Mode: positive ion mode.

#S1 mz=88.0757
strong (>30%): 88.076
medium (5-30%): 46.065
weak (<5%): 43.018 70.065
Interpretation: Fragments: 70.065 C4H8N+, 46.065 C2H8N+, 43.018 C2H3O+. C4H10NO+; most likely C4H9NO as [M+H]+. No structure assigned. Eluted at 5.8 min. Collision energy 30.
Possible structures for C4H9NO [M+H]+ (probability): Dimethylacetamide, CC(=O)N(C)C (0.37) | N-ethylacetamide, CCNC(C)=O (0.11) | something else (0.52)

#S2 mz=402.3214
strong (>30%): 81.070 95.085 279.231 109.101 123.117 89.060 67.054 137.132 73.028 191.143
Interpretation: Assigned ions: 109.101 C8H13+, 95.085 C7H11+, 81.070 C6H9+. Ion formula C22H44NO5+; adduct and structure open. Eluted at 5.8 min. Collision energy 30.

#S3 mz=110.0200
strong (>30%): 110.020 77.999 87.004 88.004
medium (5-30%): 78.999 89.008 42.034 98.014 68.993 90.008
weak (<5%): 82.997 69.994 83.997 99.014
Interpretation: No annotation. Eluted at 5.8 min. Collision energy 30.

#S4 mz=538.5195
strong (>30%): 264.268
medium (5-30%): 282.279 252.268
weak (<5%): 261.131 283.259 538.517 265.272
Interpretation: Assigned ions: 282.279 C18H36NO+, 264.268 C18H34N+, 252.268 C17H34N+. Lipid: Cer 18:1;O2/16:0 (C34H67NO3, [M+H]+). Eluted at 5.8 min. Collision energy 30.

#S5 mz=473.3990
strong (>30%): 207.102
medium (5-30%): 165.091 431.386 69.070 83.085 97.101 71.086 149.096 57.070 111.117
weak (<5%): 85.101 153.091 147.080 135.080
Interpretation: Peaks explained: 207.102 C12H15O3+, 165.091 C10H13O2+. alpha-TOCHOPHERYL ACETATE, C31H52O3, [M+H]+, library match (level 2). SMILES CC(=O)Oc1c(C)c(C)c2c(c1C)CCC(C)(CCCC(C)CCCC(C)CCCC(C)C)O2 Chain isomers are possible. Eluted at 5.8 min. Collision energy 30.

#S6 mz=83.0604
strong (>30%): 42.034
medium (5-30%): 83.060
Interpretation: Ion formula C4H7N2+; adduct and structure open. Eluted at 5.8 min. Collision energy 30.

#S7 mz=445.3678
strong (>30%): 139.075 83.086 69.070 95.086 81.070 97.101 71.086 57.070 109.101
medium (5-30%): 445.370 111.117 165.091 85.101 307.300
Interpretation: Peaks explained: 139.075 C8H11O2+, 97.101 C7H13+, 95.086 C7H11+, 83.086 C6H11+, 81.070 C6H9+, 69.070 C5H9+. Ion formula C29H49O3+; adduct and structure open. Eluted at 5.8 min. Collision energy 30.

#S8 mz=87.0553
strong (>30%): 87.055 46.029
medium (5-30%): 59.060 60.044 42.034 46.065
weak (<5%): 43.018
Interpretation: Assigned ions: 60.044 C2H6NO+, 59.060 C2H7N2+, 46.029 CH4NO+, 42.034 C2H4N+. Ion formula C3H7N2O+; adduct and structure open. Eluted at 5.8 min. Collision energy 30.

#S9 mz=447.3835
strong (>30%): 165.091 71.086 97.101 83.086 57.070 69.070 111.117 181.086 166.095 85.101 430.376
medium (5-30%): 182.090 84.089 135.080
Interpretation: Main product ions: 165.091 C10H13O2+, 97.101 C7H13+, 83.086 C6H11+, 71.086 C5H11+, 69.070 C5H9+, 57.070 C4H9+. Ion formula C29H51O3+; adduct and structure open. Eluted at 5.8 min. Collision energy 30.
Possible structures for C29H50O3 [M+H]+ (probability): Tocopherylquinone, CC1=C(C)C(=O)C(CCC(C)(O)CCCC(C)CCCC(C)CCCC(C)C)=C(C)C1=O (0.30) | Cc1c(O)c(C)c2c(c1CO)OC(C)(CCCC(C)CCCC(C)CCCC(C)C)CC2 (0.16) | CC1=C(C)C2(O)OC(C)(CCCC(C)CCCC(C)CCCC(C)C)CCC2=C(C)C1=O (0.10) | CC1=C(C)C2=C(CCC(C)(CCCC(C)CCCC(C)CCCC(C)C)O2)C(C)(O)C1=O (0.07) | Cc1c(C)c2c(c(C)c1OO)CCC(C)(CCCC(C)CCCC(C)CCCC(C)C)O2 (0.06) | something else (0.31)

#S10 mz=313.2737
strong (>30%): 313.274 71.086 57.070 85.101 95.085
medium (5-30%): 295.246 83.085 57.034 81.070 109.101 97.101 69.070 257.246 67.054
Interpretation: Assigned ions: 95.085 C7H11+, 85.101 C6H13+, 83.085 C6H11+, 71.086 C5H11+, 57.070 C4H9+, 57.034 C3H5O+. Ion formula C19H37O3+; adduct and structure open. Class: Glycerolipids. Eluted at 5.8 min. Collision energy 30.

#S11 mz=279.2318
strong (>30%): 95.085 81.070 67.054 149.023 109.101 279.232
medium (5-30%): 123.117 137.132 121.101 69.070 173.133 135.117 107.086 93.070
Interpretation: Main product ions: 95.085 C7H11+, 81.070 C6H9+, 67.054 C5H7+. Ion formula C18H31O2+; adduct and structure open. Eluted at 5.8 min. Collision energy 30.

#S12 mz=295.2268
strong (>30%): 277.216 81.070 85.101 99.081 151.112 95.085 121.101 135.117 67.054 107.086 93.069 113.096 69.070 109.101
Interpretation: Peaks explained: 277.216 C18H29O2+, 151.112 C10H15O+, 99.081 C6H11O+, 95.085 C7H11+, 85.101 C6H13+, 81.070 C6H9+. Ion formula C18H31O3+; adduct and structure open. Class: Fatty Acyls. Eluted at 5.8 min. Collision energy 30.

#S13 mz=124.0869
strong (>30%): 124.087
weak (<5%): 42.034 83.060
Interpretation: Peaks explained: 83.060 C4H7N2+, 42.034 C2H4N+. Ion formula C6H10N3+; adduct and structure open. Eluted at 5.8 min. Collision energy 30.

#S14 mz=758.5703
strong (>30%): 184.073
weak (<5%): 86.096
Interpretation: phosphatidylcholine; PC 34:2; C42H80NO8P; [M+H]+. Eluted at 5.9 min. Collision energy 30.

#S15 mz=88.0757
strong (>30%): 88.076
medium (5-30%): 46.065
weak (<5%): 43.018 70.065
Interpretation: Main product ions: 70.065 C4H8N+, 46.065 C2H8N+, 43.018 C2H3O+. C4H10NO+; most likely C4H9NO as [M+H]+. No structure assigned. Eluted at 5.9 min. Collision energy 30.
Possible structures for C4H9NO [M+H]+ (probability): Dimethylacetamide, CC(=O)N(C)C (0.37) | N-ethylacetamide, CCNC(C)=O (0.11) | something else (0.52)

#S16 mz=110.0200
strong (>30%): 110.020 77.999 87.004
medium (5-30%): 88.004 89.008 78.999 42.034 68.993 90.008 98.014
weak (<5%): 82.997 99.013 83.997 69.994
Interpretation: Unassigned. Eluted at 5.9 min. Collision energy 30.

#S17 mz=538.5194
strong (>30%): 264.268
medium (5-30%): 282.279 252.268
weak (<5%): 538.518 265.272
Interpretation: Fragment formulas: 282.279 C18H36NO+, 264.268 C18H34N+, 252.268 C17H34N+. ceramide; Cer 18:1;O2/16:0; C34H67NO3; [M+H]+. Double-bond positions are not determined. Eluted at 5.9 min. Collision energy 30.

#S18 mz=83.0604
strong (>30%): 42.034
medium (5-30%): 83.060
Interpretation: Ion formula C4H7N2+; adduct and structure open. Eluted at 5.9 min. Collision energy 30.

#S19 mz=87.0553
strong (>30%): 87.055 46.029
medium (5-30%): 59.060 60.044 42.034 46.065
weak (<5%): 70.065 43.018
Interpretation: Assigned ions: 60.044 C2H6NO+, 59.060 C2H7N2+, 46.029 CH4NO+, 42.034 C2H4N+. Ion formula C3H7N2O+; adduct and structure open. Eluted at 5.9 min. Collision energy 30.

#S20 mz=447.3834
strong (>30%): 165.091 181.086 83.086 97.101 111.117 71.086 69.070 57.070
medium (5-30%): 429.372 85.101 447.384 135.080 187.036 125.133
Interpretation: Fragments: 181.086 C10H13O3+, 165.091 C10H13O2+, 97.101 C7H13+, 83.086 C6H11+. Level 3: related to the [M+H]+ ion of alpha-TOCHOPHERYL ACETATE, CC(=O)Oc1c(C)c(C)c2c(c1C)CCC(C)(CCCC(C)CCCC(C)CCCC(C)C)O2, with -C2H2 (-26.0157 Da). Likely C29H50O3, observed as [M+H]+. The link is tentative. Eluted at 5.9 min. Collision energy 30.

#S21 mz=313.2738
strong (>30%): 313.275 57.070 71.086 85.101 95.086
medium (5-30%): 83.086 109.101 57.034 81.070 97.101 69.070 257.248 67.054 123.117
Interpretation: Fragments: 85.101 C6H13+, 71.086 C5H11+, 57.070 C4H9+. Ion formula C19H37O3+; adduct and structure open. Eluted at 5.9 min. Collision energy 30.

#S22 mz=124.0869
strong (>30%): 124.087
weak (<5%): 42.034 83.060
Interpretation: Fragment formulas: 83.060 C4H7N2+, 42.034 C2H4N+. Ion formula C6H10N3+; adduct and structure open. Eluted at 5.9 min. Collision energy 30.

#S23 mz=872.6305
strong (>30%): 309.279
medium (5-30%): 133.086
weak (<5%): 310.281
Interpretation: Fragment formulas: 309.279 C20H37O2+, 133.086 C6H13O3+. C44H90NO15+; most likely C44H86O15 as [M+NH4]+. No structure assigned. Eluted at 5.9 min. Collision energy 30.
Possible structures for C44H86O15 [M+NH4]+ (probability): CCCCCCCCC=CCCCCCCCC(=O)OCCOCCOCCOCCOCCOCCOCCOCCOCCOCCOCCOCCOCCO (in silico) (0.20) | something else (0.80)

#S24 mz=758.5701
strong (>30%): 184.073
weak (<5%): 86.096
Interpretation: Fragments are those of a phosphatidylcholine. Mass fits PC 34:2, C42H80NO8P, as [M+H]+. Only the total of carbons and double bonds is known. Eluted at 5.9 min. Collision energy 30.

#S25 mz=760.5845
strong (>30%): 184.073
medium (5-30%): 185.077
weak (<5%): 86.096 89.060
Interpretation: PC 34:1, C42H82NO8P, [M+H]+; phosphatidylcholine by its class-specific fragments. Eluted at 5.9 min. Collision energy 30.

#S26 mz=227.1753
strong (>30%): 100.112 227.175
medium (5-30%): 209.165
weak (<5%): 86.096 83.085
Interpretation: Main product ions: 209.165 C12H21N2O+, 100.112 C6H14N+. Ion formula C12H23N2O2+; adduct and structure open. Eluted at 5.9 min. Collision energy 30.

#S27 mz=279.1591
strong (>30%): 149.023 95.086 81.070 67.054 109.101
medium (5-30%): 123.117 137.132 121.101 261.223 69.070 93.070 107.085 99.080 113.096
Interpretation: Fragments: 149.023 C8H5O3+, 123.117 C9H15+, 109.101 C8H13+, 95.086 C7H11+, 81.070 C6H9+, 67.054 C5H7+. C16H23O4+; most likely C16H22O4 as [M+H]+. No structure assigned. Eluted at 5.9 min. Collision energy 30.

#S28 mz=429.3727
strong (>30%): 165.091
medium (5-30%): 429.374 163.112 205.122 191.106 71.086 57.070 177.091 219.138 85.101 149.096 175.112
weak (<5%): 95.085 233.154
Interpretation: No confident match or formula. Eluted at 5.9 min. Collision energy 30.

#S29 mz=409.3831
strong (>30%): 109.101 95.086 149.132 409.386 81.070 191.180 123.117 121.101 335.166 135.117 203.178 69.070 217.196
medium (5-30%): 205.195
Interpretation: Unknown. Eluted at 5.9 min. Collision energy 30.

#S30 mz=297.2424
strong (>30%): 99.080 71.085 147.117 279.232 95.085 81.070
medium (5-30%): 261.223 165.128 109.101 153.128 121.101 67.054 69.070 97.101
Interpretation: Assigned ions: 279.232 C18H31O2+, 147.117 C11H15+, 99.080 C6H11O+, 71.085 C5H11+. Ion formula C18H33O3+; adduct and structure open. Eluted at 5.9 min. Collision energy 30.

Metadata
Organism or sample type: Lacticaseibacillus casei
Mass spectrometer: Thermo Orbitrap Exploris 120
Method: positive ion mode, reversed phase
Time: 2 hours
Genotype: wild type
Medium: MRS
Material: bacterial cells
Treatment: hydrogen peroxide oxidative stress
Dose: 1.5 mM
Data set: Study on the metabolic pathways of evolutionary Lacticaseibacillus casei and wild-type Lacticaseibacillus casei under oxidative stress
Repository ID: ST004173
